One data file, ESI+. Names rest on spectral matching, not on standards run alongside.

{"SpectrumId": "S1", "Precursor": 293.2109, "Z": "1+", "data": [[55.0544,0.13,"C4H7+"],[57.0701,0.18,"C4H9+"],[67.0542,0.29,"C5H7+"],[69.0699,0.18,"C5H9+"],[71.0855,0.23,"C5H11+"],[79.0540,0.18,"C6H7+"],[81.0697,0.40,"C6H9+"],[83.0853,0.16,"C6H11+"],[85.0646,0.11,"C5H9O+"],[91.0540,0.10,"C7H7+"],[93.0696,0.26,"C7H9+"],[95.0489,0.19,"C6H7O+"],[95.0852,0.40,"C7H11+"],[99.0802,0.21,"C6H11O+"],[105.0695,0.12,"C8H9+"],[107.0853,0.21,"C8H11+"],[109.1010,0.24,"C8H13+"],[111.0438,0.16,"C6H7O2+"],[119.0853,0.12,"C9H11+"],[121.1009,0.17,"C9H13+"],[125.0959,0.10,"C8H13O+"],[131.0852,0.14,"C10H11+"],[133.1008,0.15,"C10H13+"],[135.1165,0.12,"C10H15+"],[137.0959,0.12,"C9H13O+"],[145.1010,0.11,"C11H13+"],[147.1166,0.12,"C11H15+"],[149.0958,0.17,"C10H13O+"],[151.1115,0.21,"C10H15O+"],[159.1164,0.12,"C12H15+"],[161.0959,0.14,"C11H13O+"],[163.1114,0.14,"C11H15O+"],[177.1271,0.22,"C12H17O+"],[247.2054,0.15,"C17H27O+ loss of CH2O2"],[275.2000,0.39,"C18H27O2+ loss of H2O"],[293.2100,1.00,"C18H29O3+ precursor"]]}
-> Composition C18H29O3+; not identified further. Class: Fatty Acyls. May be an in-source fragment. Eluted at 10.3 min.

{"SpectrumId": "S2", "Precursor": 357.2993, "Z": "1+", "data": [[55.0544,0.25,"C4H7+"],[57.0337,0.17,"C3H5O+"],[57.0701,0.35,"C4H9+"],[67.0542,0.47,"C5H7+"],[69.0698,0.62,"C5H9+"],[71.0855,0.33,"C5H11+"],[79.0541,0.18,"C6H7+"],[81.0697,0.75,"C6H9+"],[83.0853,0.66,"C6H11+"],[85.1010,0.16,"C6H13+"],[93.0696,0.37,"C7H9+"],[95.0853,0.74,"C7H11+"],[97.0646,0.28,"C6H9O+"],[97.1010,0.51,"C7H13+"],[99.0803,0.08,"C6H11O+"],[107.0853,0.43,"C8H11+"],[109.1010,0.55,"C8H13+"],[111.0801,0.16,"C7H11O+"],[111.1166,0.22,"C8H15+"],[121.1009,1.00,"C9H13+"],[123.1165,0.20,"C9H15+"],[125.0959,0.14,"C8H13O+"],[125.1322,0.07,"C9H17+"],[135.1165,0.79,"C10H15+"],[137.1319,0.07,"C10H17+"],[139.1113,0.09,"C9H15O+"],[149.1322,0.40,"C11H17+"],[151.1479,0.11,"C11H19+"],[163.1476,0.17,"C12H19+"],[165.1632,0.10,"C12H21+"],[177.1629,0.09,"C13H21+"],[191.1789,0.06,"C14H23+"],[247.2415,0.82,"C18H31+"],[265.2520,0.64,"C18H33O+ loss of C3H8O3"],[339.2881,0.40,"C21H39O3+ loss of H2O"],[357.2975,0.08,"C21H41O4+ precursor"]]}
-> C21H40O4, seen as [M+H]+: MG 18:1. Eluted at 10.2 min.

{"SpectrumId": "S3", "Precursor": 339.2888, "Z": "1+", "data": [[55.0545,0.29,"C4H7+"],[57.0337,0.20,"C3H5O+"],[57.0701,0.30,"C4H9+"],[67.0543,0.28,"C5H7+"],[69.0699,0.64,"C5H9+"],[71.0855,0.21,"C5H11+"],[79.0541,0.11,"C6H7+"],[81.0697,0.51,"C6H9+"],[83.0854,0.51,"C6H11+"],[85.0646,0.08,"C5H9O+"],[93.0697,0.19,"C7H9+"],[95.0853,0.59,"C7H11+"],[97.0646,0.11,"C6H9O+"],[97.1010,0.41,"C7H13+"],[99.0801,0.10,"C6H11O+"],[107.0853,0.22,"C8H11+"],[109.0646,0.09,"C7H9O+"],[109.1010,0.33,"C8H13+"],[111.0803,0.10,"C7H11O+"],[111.1167,0.15,"C8H15+"],[119.0853,0.08,"C9H11+"],[121.1010,0.31,"C9H13+"],[123.1166,0.13,"C9H15+"],[125.0960,0.09,"C8H13O+"],[135.1165,0.25,"C10H15+"],[137.0959,0.08,"C9H13O+"],[139.1116,0.08,"C9H15O+"],[149.1322,0.12,"C11H17+"],[165.1271,0.10,"C11H17O+"],[247.2412,0.11,"C18H31+ loss of C3H8O3"],[265.2520,0.25,"C18H33O+ loss of C3H6O2"],[289.1796,0.09],[289.2157,0.19],[307.1895,0.08],[321.2419,0.24],[339.2888,1.00,"C21H39O3+ precursor"]]}
-> Composition C21H39O3+; not identified further. Class: Glycerolipids. Eluted at 10.3 min.

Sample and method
Source given for the study: environmental samples
Preparation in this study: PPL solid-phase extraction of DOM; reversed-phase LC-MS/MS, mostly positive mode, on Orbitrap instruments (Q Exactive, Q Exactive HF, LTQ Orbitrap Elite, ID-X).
Study design: Interlaboratory comparison of LC-MS/MS analysis of marine dissolved organic matter (PPL solid-phase extracted) and algae extracts. Several labs analysed the same sample set: seawater DOM (M), algae extract (A) and algae-DOM mixtures (A5M, A15M, A45M).
Method: laboratory 16
Material: algae extract
Extract: PPL solid-phase extraction
Data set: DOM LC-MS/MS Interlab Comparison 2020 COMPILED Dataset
